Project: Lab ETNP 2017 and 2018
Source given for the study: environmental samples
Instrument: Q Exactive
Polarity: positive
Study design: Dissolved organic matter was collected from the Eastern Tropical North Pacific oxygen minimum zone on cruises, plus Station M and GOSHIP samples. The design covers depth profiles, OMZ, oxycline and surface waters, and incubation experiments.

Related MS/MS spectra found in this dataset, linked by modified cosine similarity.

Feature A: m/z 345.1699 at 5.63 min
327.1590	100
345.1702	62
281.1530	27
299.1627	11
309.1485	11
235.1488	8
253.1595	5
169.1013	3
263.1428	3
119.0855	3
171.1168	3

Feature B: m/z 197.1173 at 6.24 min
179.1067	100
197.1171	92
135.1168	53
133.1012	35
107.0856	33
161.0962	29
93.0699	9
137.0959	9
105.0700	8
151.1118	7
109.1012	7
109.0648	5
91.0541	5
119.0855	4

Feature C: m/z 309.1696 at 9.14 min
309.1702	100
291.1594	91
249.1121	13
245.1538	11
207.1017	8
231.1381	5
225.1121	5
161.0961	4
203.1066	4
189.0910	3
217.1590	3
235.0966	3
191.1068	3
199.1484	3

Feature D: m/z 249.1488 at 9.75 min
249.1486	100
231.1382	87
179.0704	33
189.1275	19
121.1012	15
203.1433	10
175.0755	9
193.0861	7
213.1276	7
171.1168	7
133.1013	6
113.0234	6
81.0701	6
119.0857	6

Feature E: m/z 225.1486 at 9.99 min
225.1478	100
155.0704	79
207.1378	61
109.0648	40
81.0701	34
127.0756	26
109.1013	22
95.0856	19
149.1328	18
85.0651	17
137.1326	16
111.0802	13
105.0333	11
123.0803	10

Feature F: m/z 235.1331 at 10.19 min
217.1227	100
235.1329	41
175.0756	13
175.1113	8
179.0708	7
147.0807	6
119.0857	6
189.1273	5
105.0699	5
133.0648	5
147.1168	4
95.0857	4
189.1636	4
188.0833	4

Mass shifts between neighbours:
F = B +C3H2 (38.0158)
D = F +CH2 (14.0157)
C = F +C3H6O2 (74.0365)
D = E +C2 (24.0003)
A = C +C3 (36.0003)

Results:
B: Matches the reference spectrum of Loliolide. Formula C11H16O3, ion [M+H]+, structure CC1(C)CC(O)CC2(C)OC(=O)C=C12.
F: Likely formula C14H18O3 ([M+H]+, ion C14H19O3+).
D: Composition C15H21O3+; not identified further.
C: Likely formula C17H24O5 ([M+H]+, ion C17H25O5+).
E: Composition C13H21O3+; not identified further.
A: Assigned ions: 327.1590 C20H23O4+, 309.1485 C20H21O3+, 281.1530 C19H21O2+. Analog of Lactucin (C=C1C(=O)OC2C3C(CO)=CC(=O)C3=C(C)CC(O)C12); mass difference +68.0626, +C5H8. Formula C20H24O5, [M+H]+. The link is tentative.
